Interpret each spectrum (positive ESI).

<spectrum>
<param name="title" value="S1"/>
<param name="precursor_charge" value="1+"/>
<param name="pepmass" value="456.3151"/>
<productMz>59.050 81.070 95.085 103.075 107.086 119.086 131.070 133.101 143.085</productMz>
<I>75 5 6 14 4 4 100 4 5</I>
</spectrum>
C21H46NO9+; most likely C21H42O9 as [M+NH4]+. No structure assigned. Estimated probability 0.96. Elutes at 257 s.
Chance of each structure for C21H42O9 [M+NH4]+: 15% CC(O)COC(C)COC(C)COC(C)COC(C)COC(C)COC(C)C(=O)O (in silico); 5% CC(O)COC(C)COC(C)COC(C)COC(C)COC(C)COCCC(=O)O; 80% something else
Annotated peaks: 59.050: C3H7O+; 81.070: C6H9+; 95.085: C7H11+; 103.075: C5H11O2+; 107.086: C8H11+; 119.086: C9H11+; 131.070: C6H11O3+; 133.101: C10H13+; 143.085: C11H11+

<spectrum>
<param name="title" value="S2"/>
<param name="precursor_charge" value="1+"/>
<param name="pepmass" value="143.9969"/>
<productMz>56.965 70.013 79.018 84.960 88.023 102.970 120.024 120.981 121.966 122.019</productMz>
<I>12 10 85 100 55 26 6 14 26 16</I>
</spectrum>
No annotation. Elutes at 198 s.

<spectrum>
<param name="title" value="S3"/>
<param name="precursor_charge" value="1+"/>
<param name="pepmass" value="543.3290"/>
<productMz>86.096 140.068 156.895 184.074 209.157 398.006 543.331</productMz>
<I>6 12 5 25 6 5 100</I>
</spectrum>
Unassigned. Elutes at 256 s.

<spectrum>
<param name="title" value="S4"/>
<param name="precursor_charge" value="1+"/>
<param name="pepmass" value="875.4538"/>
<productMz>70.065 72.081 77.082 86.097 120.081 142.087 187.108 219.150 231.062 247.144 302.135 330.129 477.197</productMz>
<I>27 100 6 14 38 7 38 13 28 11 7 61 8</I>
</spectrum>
C41H63N8O13+; most likely C41H62N8O13 as [M+H]+. No structure assigned. Estimated probability 0.93. Elutes at 213 s.
Annotated peaks: 70.065: C4H8N+; 72.081: C4H10N+; 86.097: C5H12N+; 120.081: C8H10N+; 187.108: C8H15N2O3+; 219.150: C13H19N2O+; 247.144: C14H19N2O2+

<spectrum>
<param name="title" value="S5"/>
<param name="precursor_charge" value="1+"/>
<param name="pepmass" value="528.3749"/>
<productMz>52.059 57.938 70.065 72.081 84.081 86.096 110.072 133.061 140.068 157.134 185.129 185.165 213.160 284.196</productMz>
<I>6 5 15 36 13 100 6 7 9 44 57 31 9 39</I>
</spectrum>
Ion formula C26H50N5O6+; adduct and structure open. Estimated probability 1.00. Elutes at 213 s.
Annotated peaks: 70.065: C4H8N+; 72.081: C4H10N+; 84.081: C5H10N+; 86.096: C5H12N+; 110.072: C5H8N3+; 133.061: C4H9N2O3+; 157.134: C8H17N2O+; 185.129: C9H17N2O2+; 185.165: C10H21N2O+; 213.160: C11H21N2O2+; 284.196: C14H26N3O3+

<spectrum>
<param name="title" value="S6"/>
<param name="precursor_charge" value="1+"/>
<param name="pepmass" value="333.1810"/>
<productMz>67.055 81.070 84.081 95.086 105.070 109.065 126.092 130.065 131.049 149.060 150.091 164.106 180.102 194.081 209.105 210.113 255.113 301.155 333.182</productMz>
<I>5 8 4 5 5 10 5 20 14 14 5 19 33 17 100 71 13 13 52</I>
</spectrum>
Formula C18H24N2O4 ([M+H]+), rings plus double bonds: 8. No structure assigned. Elutes at 206 s.
Annotated peaks: 67.055: C5H7+; 81.070: C6H9+; 84.081: C5H10N+; 95.086: C7H11+; 105.070: C8H9+; 109.065: C7H9O+; 126.092: C7H12NO+; 130.065: C9H8N+; 131.049: C9H7O+; 149.060: C9H9O2+; 150.091: C9H12NO+; 164.106: C10H14NO+; 180.102: C10H14NO2+; 194.081: C10H12NO3+; 209.105: C11H15NO3+•; 210.113: C11H16NO3+; 255.113: C15H15N2O2+ loss of C3H10O2; 301.155: C17H21N2O3+ loss of CH4O; 333.182: C18H25N2O4+ precursor

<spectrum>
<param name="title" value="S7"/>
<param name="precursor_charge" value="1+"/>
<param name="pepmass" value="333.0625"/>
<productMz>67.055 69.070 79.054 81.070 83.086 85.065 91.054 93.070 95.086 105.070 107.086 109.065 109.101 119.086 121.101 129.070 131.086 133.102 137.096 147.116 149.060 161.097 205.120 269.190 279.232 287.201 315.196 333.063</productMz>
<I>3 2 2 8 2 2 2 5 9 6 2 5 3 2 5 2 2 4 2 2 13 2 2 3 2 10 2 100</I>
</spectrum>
[M+Na]+ of C12H14N4O4S: Sulfadimethoxine, COc1cc(NS(=O)(=O)c2ccc(N)cc2)nc(OC)n1, or an isomer much like it. Another ion of the same compound would help confirm this. Estimated probability 0.92. Elutes at 245 s.
Annotated peaks: 67.055: C5H7+; 69.070: C5H9+; 79.054: C6H7+; 81.070: C6H9+; 83.086: C6H11+; 85.065: C5H9O+; 91.054: C7H7+; 93.070: C7H9+; 95.086: C7H11+; 105.070: C8H9+; 107.086: C8H11+; 109.065: C7H9O+; 109.101: C8H13+; 119.086: C9H11+; 121.101: C9H13+; 129.070: C10H9+; 131.086: C10H11+; 133.102: C10H13+; 137.096: C9H13O+; 149.060: C9H9O2+; 333.063: C12H14N4NaO4S+ precursor

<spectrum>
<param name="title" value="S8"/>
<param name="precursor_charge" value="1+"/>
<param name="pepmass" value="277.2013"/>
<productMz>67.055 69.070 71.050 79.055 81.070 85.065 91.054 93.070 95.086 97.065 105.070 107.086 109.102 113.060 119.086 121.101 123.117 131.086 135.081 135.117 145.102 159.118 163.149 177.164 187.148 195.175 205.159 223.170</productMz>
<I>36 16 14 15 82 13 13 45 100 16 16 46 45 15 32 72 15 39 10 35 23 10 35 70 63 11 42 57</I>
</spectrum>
C14H29O5+; most likely C14H28O5 as [M+H]+. No structure assigned. Estimated probability 0.99. Elutes at 196 s.
Annotated peaks: 67.055: C5H7+; 69.070: C5H9+; 71.050: C4H7O+; 79.055: C6H7+; 81.070: C6H9+; 85.065: C5H9O+; 91.054: C7H7+; 93.070: C7H9+; 95.086: C7H11+; 97.065: C6H9O+; 105.070: C8H9+; 107.086: C8H11+; 109.102: C8H13+; 113.060: C6H9O2+; 119.086: C9H11+; 121.101: C9H13+; 123.117: C9H15+; 131.086: C10H11+; 135.081: C9H11O+; 135.117: C10H15+; 145.102: C11H13+; 159.118: C12H15+; 163.149: C12H19+; 177.164: C13H21+; 187.148: C14H19+ loss of H10O5; 195.175: C13H23O+ loss of CH6O4; 205.159: C14H21O+ loss of H8O4; 223.170: C14H23O2+ loss of 3 H2O
